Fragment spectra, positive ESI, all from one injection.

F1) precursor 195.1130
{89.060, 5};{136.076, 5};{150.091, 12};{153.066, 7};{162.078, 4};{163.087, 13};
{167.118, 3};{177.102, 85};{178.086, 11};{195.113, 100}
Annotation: Composition C10H15N2O2+; not identified further. Eluted at 162 s.
Peak assignments: 195.113 C10H15N2O2+ (precursor); 178.086 C10H12NO2+; 177.102 C10H13N2O+; 167.118 C9H15N2O+; 163.087 C9H11N2O+; 153.066 C7H9N2O2+; 150.091 C9H12NO+; 136.076 C8H10NO+

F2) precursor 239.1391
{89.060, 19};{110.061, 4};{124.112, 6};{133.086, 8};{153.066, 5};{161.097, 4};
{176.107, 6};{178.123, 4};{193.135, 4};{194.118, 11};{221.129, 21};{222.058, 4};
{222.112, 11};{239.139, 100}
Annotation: Composition C12H19N2O3+; not identified further. Eluted at 169 s.
Peak assignments: 239.139 C12H19N2O3+ (precursor); 222.112 C12H16NO3+; 221.129 C12H17N2O2+; 194.118 C11H16NO2+; 193.135 C11H17N2O+; 178.123 C11H16NO+; 176.107 C11H14NO+; 161.097 C11H13O+; 153.066 C7H9N2O2+; 124.112 C8H14N+; 110.061 C6H8NO+

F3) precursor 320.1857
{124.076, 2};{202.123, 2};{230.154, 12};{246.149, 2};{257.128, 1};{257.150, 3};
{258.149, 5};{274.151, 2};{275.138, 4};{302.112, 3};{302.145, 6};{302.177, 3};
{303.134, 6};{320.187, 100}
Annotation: Composition C18H26NO4+; not identified further. Eluted at 173 s.
Peak assignments: 320.187 C18H26NO4+ (precursor); 302.177 C18H24NO3+; 258.149 C16H20NO2+; 246.149 C15H20NO2+; 230.154 C15H20NO+; 202.123 C13H16NO+; 124.076 C7H10NO+

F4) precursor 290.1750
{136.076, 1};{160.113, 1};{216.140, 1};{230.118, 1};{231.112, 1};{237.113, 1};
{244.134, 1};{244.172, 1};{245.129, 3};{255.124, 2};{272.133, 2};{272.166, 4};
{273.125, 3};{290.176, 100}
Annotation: Composition C17H24NO3+; not identified further. Eluted at 179 s.
Peak assignments: 290.176 C17H24NO3+ (precursor); 272.166 C17H22NO2+; 244.134 C15H18NO2+; 230.118 C14H16NO2+; 216.140 C14H18NO+; 160.113 C11H14N+; 136.076 C8H10NO+

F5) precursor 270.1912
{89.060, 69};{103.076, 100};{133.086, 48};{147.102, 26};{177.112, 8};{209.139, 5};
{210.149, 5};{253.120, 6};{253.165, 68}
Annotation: C11H24O6, seen as [M+NH4]+; assigned to 2,5,8,11,14-Pentaoxahexadecan-16-ol, COCCOCCOCCOCCOCCO. Eluted at 198 s.
Peak assignments: 253.165 C11H25O6+; 209.139 C9H21O5+; 177.112 C8H17O4+; 147.102 C7H15O3+; 133.086 C6H13O3+; 103.076 C5H11O2+; 89.060 C4H9O2+
Ranked candidates for C11H24O6 [M+NH4]+: 2,5,8,11,14-Pentaoxahexadecan-16-ol, COCCOCCOCCOCCOCCO 95%; other 5%

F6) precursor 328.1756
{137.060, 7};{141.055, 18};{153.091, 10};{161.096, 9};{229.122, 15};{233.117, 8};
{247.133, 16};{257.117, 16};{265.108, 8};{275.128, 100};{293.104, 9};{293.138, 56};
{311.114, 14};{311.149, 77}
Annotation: Likely formula C16H22O6 ([M+NH4]+, ion C16H26NO6+). Eluted at 205 s.
Peak assignments: 275.128 C16H19O4+; 265.108 C14H17O5+; 257.117 C16H17O3+; 247.133 C15H19O3+; 229.122 C15H17O2+; 161.096 C11H13O+; 153.091 C9H13O2+; 141.055 C7H9O3+; 137.060 C8H9O2+

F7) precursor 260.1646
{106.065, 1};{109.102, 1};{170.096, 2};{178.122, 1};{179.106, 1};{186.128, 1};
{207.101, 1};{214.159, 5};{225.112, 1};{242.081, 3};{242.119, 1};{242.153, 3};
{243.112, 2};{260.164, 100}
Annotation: Composition C16H22NO2+; not identified further. Eluted at 209 s.
Peak assignments: 260.164 C16H22NO2+ (precursor); 214.159 C15H20N+; 186.128 C13H16N+; 179.106 C11H15O2+; 170.096 C12H12N+; 109.102 C8H13+; 106.065 C7H8N+

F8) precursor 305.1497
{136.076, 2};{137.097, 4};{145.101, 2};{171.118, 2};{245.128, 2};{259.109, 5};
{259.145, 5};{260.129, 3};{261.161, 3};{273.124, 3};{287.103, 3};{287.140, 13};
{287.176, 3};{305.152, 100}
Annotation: Best ion formula, uncertain: C16H21N2O4+. Eluted at 212 s.
Peak assignments: 305.152 C16H21N2O4+ (precursor); 287.140 C16H19N2O3+; 273.124 C15H17N2O3+; 261.161 C15H21N2O2+; 260.129 C15H18NO3+; 259.145 C15H19N2O2+; 259.109 C14H15N2O3+; 171.118 C13H15+; 145.101 C11H13+; 137.097 C9H13O+; 136.076 C8H10NO+

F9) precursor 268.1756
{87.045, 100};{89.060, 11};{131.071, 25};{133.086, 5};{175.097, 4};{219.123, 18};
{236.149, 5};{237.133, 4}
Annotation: Likely formula C11H22O6 ([M+NH4]+, ion C11H26NO6+). Eluted at 212 s.
Peak assignments: 237.133 C10H21O6+; 219.123 C10H19O5+; 175.097 C8H15O4+; 133.086 C6H13O3+; 131.071 C6H11O3+; 89.060 C4H9O2+; 87.045 C4H7O2+
Ranked candidates for C11H22O6 [M+NH4]+: methyl 3-[2-[2-(2-methoxyethoxy)ethoxy]ethoxy]propanoate, COCCOCCOCCOCCC(=O)OC 12%; other 88%

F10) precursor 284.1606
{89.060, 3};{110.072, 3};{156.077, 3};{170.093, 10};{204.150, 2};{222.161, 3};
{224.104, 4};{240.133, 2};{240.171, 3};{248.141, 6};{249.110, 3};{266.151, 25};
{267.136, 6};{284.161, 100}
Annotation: Best ion formula, uncertain: C13H22N3O4+. Eluted at 213 s.
Peak assignments: 284.161 C13H22N3O4+ (precursor); 267.136 C13H19N2O4+; 266.151 C13H20N3O3+; 248.141 C13H18N3O2+; 240.171 C12H22N3O2+; 224.104 C10H14N3O3+; 222.161 C12H20N3O+; 204.150 C12H18N3+; 170.093 C7H12N3O2+; 156.077 C6H10N3O2+; 110.072 C5H8N3+; 89.060 C4H9O2+

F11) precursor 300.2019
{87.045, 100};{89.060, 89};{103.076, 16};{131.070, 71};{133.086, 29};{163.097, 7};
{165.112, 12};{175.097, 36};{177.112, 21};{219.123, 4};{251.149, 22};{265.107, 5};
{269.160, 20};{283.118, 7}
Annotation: Likely formula C12H26O7 ([M+NH4]+, ion C12H30NO7+). Class: Organooxygen compounds. Eluted at 220 s.
Peak assignments: 269.160 C11H25O7+; 251.149 C11H23O6+; 219.123 C10H19O5+; 165.112 C7H17O4+; 163.097 C7H15O4+; 133.086 C6H13O3+; 131.070 C6H11O3+; 103.076 C5H11O2+; 89.060 C4H9O2+; 87.045 C4H7O2+
Ranked candidates for C12H26O7 [M+NH4]+: COC(COCCOCCOCCOCCO)OC 27%; other 73%

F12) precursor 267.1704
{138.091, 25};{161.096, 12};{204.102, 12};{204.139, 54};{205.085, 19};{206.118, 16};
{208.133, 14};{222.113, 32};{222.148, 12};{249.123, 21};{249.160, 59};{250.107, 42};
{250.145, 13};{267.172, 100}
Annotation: Composition C14H23N2O3+; not identified further. Eluted at 229 s.
Peak assignments: 267.172 C14H23N2O3+ (precursor); 250.145 C14H20NO3+; 249.160 C14H21N2O2+; 222.113 C12H16NO3+; 208.133 C12H18NO2+; 206.118 C12H16NO2+; 204.139 C13H18NO+; 204.102 C12H14NO2+; 161.096 C11H13O+; 138.091 C8H12NO+

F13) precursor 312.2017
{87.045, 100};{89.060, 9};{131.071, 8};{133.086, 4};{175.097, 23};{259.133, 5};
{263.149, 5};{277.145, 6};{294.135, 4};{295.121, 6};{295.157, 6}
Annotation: Likely formula C13H26O7 ([M+NH4]+, ion C13H30NO7+). Class: Organooxygen compounds. Eluted at 233 s.
Peak assignments: 263.149 C12H23O6+; 133.086 C6H13O3+; 131.071 C6H11O3+; 89.060 C4H9O2+; 87.045 C4H7O2+
Ranked candidates for C13H26O7 [M+NH4]+: COCCOCCOCCOCCOCCOC(C)=O 18%; 2-methoxy-1,4,7,10,13,16-hexaoxacyclooctadecane, COC1COCCOCCOCCOCCOCCO1 7%; COCCOCCOCCOCCOCCOCC=O 3%; other 72%

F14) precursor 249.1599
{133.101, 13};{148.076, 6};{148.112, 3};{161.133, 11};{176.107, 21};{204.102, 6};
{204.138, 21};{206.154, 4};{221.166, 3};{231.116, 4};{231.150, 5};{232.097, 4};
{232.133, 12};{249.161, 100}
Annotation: Composition C14H21N2O2+; not identified further. Eluted at 235 s.
Peak assignments: 249.161 C14H21N2O2+ (precursor); 232.133 C14H18NO2+; 231.150 C14H19N2O+; 221.166 C13H21N2O+; 206.154 C13H20NO+; 204.138 C13H18NO+; 204.102 C12H14NO2+; 176.107 C11H14NO+; 161.133 C12H17+; 148.112 C10H14N+; 148.076 C9H10NO+; 133.101 C10H13+

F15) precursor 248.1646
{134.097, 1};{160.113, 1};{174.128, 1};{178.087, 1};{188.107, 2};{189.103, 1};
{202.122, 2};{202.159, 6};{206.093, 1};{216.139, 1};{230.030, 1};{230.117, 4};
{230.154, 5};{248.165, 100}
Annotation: Composition C15H22NO2+; not identified further. Eluted at 236 s.
Peak assignments: 248.165 C15H22NO2+ (precursor); 230.154 C15H20NO+; 216.139 C14H18NO+; 202.159 C14H20N+; 188.107 C12H14NO+; 178.087 C10H12NO2+; 174.128 C12H16N+; 160.113 C11H14N+; 134.097 C9H12N+

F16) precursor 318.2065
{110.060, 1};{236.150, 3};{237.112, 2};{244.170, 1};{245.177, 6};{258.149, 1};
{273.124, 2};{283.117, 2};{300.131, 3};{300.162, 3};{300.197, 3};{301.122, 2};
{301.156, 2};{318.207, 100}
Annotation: Composition C19H28NO3+; not identified further. Eluted at 237 s.
Peak assignments: 318.207 C19H28NO3+ (precursor); 300.197 C19H26NO2+; 258.149 C16H20NO2+; 245.177 C16H23NO+•; 244.170 C16H22NO+; 110.060 C6H8NO+

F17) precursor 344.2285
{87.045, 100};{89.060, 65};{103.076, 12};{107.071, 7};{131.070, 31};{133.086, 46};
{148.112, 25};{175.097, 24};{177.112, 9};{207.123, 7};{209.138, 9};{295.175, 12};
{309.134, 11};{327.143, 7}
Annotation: Composition C14H34NO8+; not identified further. Class: Organooxygen compounds. Eluted at 239 s.
Peak assignments: 295.175 C13H27O7+; 209.138 C9H21O5+; 177.112 C8H17O4+; 175.097 C8H15O4+; 133.086 C6H13O3+; 131.070 C6H11O3+; 107.071 C4H11O3+; 103.076 C5H11O2+; 89.060 C4H9O2+; 87.045 C4H7O2+

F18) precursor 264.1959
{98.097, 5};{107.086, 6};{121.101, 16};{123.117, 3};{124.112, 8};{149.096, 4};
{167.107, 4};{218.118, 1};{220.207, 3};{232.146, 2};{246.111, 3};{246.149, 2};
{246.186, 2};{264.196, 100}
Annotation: Composition C16H26NO2+; not identified further. Eluted at 244 s.
Peak assignments: 264.196 C16H26NO2+ (precursor); 246.186 C16H24NO+; 232.146 C15H20O2+•; 220.207 C15H26N+; 167.107 C10H15O2+; 149.096 C10H13O+; 124.112 C8H14N+; 123.117 C9H15+; 121.101 C9H13+; 107.086 C8H11+; 98.097 C6H12N+

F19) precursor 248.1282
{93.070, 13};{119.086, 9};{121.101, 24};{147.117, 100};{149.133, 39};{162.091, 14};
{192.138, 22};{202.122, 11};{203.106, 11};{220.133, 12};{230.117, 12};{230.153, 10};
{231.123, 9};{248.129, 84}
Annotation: Composition C14H18NO3+; not identified further. Eluted at 255 s.
Peak assignments: 248.129 C14H18NO3+ (precursor); 192.138 C12H18NO+; 162.091 C10H12NO+; 149.133 C11H17+; 147.117 C11H15+; 121.101 C9H13+; 119.086 C9H11+; 93.070 C7H9+

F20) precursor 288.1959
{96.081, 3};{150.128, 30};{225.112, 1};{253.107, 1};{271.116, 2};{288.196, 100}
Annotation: Composition C18H26NO2+; not identified further. Eluted at 263 s.
Peak assignments: 288.196 C18H26NO2+ (precursor); 150.128 C10H16N+; 96.081 C6H10N+

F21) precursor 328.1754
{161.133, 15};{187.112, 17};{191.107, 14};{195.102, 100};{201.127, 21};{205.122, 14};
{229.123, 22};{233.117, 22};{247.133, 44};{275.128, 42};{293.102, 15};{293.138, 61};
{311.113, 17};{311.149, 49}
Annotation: Likely formula C16H22O6 ([M+NH4]+, ion C16H26NO6+). Eluted at 264 s.
Peak assignments: 311.149 C16H23O6+; 293.138 C16H21O5+; 275.128 C16H19O4+; 247.133 C15H19O3+; 233.117 C14H17O3+; 229.123 C15H17O2+; 205.122 C13H17O2+; 201.127 C14H17O+; 195.102 C11H15O3+; 191.107 C12H15O2+; 187.112 C13H15O+; 161.133 C12H17+

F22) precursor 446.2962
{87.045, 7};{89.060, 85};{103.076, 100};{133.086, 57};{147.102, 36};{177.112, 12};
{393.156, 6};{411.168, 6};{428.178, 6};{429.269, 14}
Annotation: Likely formula C19H40O10 ([M+NH4]+, ion C19H44NO10+). Class: Organooxygen compounds. Eluted at 265 s.
Peak assignments: 177.112 C8H17O4+; 147.102 C7H15O3+; 133.086 C6H13O3+; 103.076 C5H11O2+; 89.060 C4H9O2+; 87.045 C4H7O2+
Ranked candidates for C19H40O10 [M+NH4]+: nonaethylene glycol monomethyl ether, COCCOCCOCCOCCOCCOCCOCCOCCOCCO 50%; other 50%

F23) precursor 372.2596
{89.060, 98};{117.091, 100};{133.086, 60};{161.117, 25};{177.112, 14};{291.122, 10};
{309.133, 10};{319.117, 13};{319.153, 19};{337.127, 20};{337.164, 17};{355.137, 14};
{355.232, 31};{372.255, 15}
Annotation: Likely formula C16H34O8 ([M+NH4]+, ion C16H38NO8+). Eluted at 272 s.
Peak assignments: 177.112 C8H17O4+; 161.117 C8H17O3+; 133.086 C6H13O3+; 117.091 C6H13O2+; 89.060 C4H9O2+
Ranked candidates for C16H34O8 [M+NH4]+: CCOCCOCCOCCOCCOCCOCCOCCO 44%; other 56%

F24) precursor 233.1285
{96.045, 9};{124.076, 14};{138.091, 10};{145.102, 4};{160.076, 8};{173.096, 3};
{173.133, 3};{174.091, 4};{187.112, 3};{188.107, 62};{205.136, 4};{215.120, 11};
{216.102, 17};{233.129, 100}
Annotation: Composition C13H17N2O2+; not identified further. Eluted at 273 s.
Peak assignments: 233.129 C13H17N2O2+ (precursor); 216.102 C13H14NO2+; 215.120 C13H15N2O+; 188.107 C12H14NO+; 174.091 C11H12NO+; 173.096 C12H13O+; 160.076 C10H10NO+; 145.102 C11H13+; 138.091 C8H12NO+; 124.076 C7H10NO+; 96.045 C5H6NO+

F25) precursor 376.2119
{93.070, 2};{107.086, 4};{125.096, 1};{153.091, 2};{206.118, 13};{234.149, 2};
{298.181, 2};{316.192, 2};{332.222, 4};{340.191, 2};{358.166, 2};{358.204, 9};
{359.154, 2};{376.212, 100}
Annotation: Composition C21H30NO5+; not identified further. Eluted at 297 s.
Peak assignments: 376.212 C21H30NO5+ (precursor); 358.204 C21H28NO4+; 340.191 C21H26NO3+; 332.222 C20H30NO3+; 316.192 C19H26NO3+; 298.181 C19H24NO2+; 234.149 C14H20NO2+; 206.118 C12H16NO2+; 153.091 C9H13O2+; 125.096 C8H13O+; 107.086 C8H11+; 93.070 C7H9+

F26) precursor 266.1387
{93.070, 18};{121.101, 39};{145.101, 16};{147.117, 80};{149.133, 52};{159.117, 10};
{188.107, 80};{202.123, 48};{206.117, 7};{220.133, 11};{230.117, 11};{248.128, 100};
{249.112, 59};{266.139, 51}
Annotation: Composition C14H20NO4+; not identified further. Eluted at 301 s.
Peak assignments: 266.139 C14H20NO4+ (precursor); 248.128 C14H18NO3+; 220.133 C13H18NO2+; 202.123 C13H16NO+; 188.107 C12H14NO+; 159.117 C12H15+; 149.133 C11H17+; 147.117 C11H15+; 145.101 C11H13+; 121.101 C9H13+; 93.070 C7H9+

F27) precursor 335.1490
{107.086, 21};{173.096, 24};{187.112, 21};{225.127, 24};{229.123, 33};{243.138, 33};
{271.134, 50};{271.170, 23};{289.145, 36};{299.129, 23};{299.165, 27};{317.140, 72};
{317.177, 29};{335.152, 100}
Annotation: Composition C18H23O6+; not identified further. Eluted at 329 s.
Peak assignments: 335.152 C18H23O6+ (precursor); 317.140 C18H21O5+; 299.129 C18H19O4+; 289.145 C17H21O4+; 271.134 C17H19O3+; 229.123 C15H17O2+; 225.127 C16H17O+; 187.112 C13H15O+; 173.096 C12H13O+; 107.086 C8H11+

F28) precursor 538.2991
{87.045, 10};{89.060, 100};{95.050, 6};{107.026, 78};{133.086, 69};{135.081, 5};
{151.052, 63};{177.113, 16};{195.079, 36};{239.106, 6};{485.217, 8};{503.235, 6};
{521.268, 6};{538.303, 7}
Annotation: Likely formula C22H45ClO11 ([M+NH4]+, ion C22H49ClNO11+). Class: Organooxygen compounds. Eluted at 338 s.
Peak assignments: 538.303 C22H49ClNO11+ (precursor); 239.106 C10H20ClO4+; 195.079 C8H16ClO3+; 177.113 C8H17O4+; 151.052 C6H12ClO2+; 135.081 C9H11O+; 133.086 C6H13O3+; 107.026 C4H8ClO+; 95.050 C6H7O+; 89.060 C4H9O2+; 87.045 C4H7O2+
Ranked candidates for C22H45ClO11 [M+NH4]+: OCCOCCOCCOCCOCCOCCOCCOCCOCCOCCOCCCl 46%; other 54%

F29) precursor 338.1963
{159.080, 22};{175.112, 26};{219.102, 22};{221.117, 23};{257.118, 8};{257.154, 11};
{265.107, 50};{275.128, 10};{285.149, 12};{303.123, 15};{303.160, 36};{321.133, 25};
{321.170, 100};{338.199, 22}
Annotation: Likely formula C18H24O5 ([M+NH4]+, ion C18H28NO5+). Eluted at 340 s.
Peak assignments: 338.199 C18H28NO5+ (precursor); 321.170 C18H25O5+; 303.160 C18H23O4+; 285.149 C18H21O3+; 275.128 C16H19O4+; 257.154 C17H21O2+; 257.118 C16H17O3+; 221.117 C13H17O3+; 219.102 C13H15O3+; 175.112 C12H15O+; 159.080 C11H11O+

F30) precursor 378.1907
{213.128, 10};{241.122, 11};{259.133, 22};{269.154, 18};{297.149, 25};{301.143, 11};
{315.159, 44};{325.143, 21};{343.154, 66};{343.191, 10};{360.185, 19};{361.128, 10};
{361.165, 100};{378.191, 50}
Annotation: Likely formula C20H24O6 ([M+NH4]+, ion C20H28NO6+). Eluted at 362 s.
Peak assignments: 378.191 C20H28NO6+ (precursor); 361.165 C20H25O6+; 325.143 C20H21O4+; 297.149 C19H21O3+; 269.154 C18H21O2+; 259.133 C16H19O3+; 241.122 C16H17O2+; 213.128 C15H17O+

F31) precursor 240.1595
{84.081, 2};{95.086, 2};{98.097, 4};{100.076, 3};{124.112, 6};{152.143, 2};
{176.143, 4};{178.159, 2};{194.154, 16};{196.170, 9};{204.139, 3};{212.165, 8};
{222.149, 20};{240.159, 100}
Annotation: Composition C13H22NO3+; not identified further. Eluted at 374 s.
Peak assignments: 240.159 C13H22NO3+ (precursor); 222.149 C13H20NO2+; 212.165 C12H22NO2+; 204.139 C13H18NO+; 196.170 C12H22NO+; 194.154 C12H20NO+; 178.159 C12H20N+; 176.143 C12H18N+; 152.143 C10H18N+; 124.112 C8H14N+; 100.076 C5H10NO+; 98.097 C6H12N+; 95.086 C7H11+; 84.081 C5H10N+

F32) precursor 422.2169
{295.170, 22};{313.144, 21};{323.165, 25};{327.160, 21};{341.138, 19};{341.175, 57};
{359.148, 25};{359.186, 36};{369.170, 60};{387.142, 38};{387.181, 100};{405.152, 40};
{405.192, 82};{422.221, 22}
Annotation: Likely formula C22H28O7 ([M+NH4]+, ion C22H32NO7+). Eluted at 392 s.
Peak assignments: 422.221 C22H32NO7+ (precursor); 405.192 C22H29O7+; 387.181 C22H27O6+; 369.170 C22H25O5+; 359.186 C21H27O5+; 341.175 C21H25O4+; 327.160 C20H23O4+; 323.165 C21H23O3+; 313.144 C19H21O4+; 295.170 C20H23O2+

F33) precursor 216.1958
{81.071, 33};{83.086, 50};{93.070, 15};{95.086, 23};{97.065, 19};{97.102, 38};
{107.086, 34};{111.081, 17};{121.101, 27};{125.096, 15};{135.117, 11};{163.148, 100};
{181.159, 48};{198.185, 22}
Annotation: Composition C12H26NO2+; not identified further. Eluted at 408 s.
Peak assignments: 198.185 C12H24NO+; 181.159 C12H21O+; 163.148 C12H19+; 135.117 C10H15+; 121.101 C9H13+; 111.081 C7H11O+; 107.086 C8H11+; 97.102 C7H13+; 97.065 C6H9O+; 95.086 C7H11+; 93.070 C7H9+; 83.086 C6H11+; 81.071 C6H9+

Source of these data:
Source given for the study: environmental samples
MS platform: Q Exactive
Material: seawater dissolved organic matter
Setting: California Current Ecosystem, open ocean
Extract: solid-phase extraction, PPL cartridge
Data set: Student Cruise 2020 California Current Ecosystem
Tags: DOM, Ocean, CCE
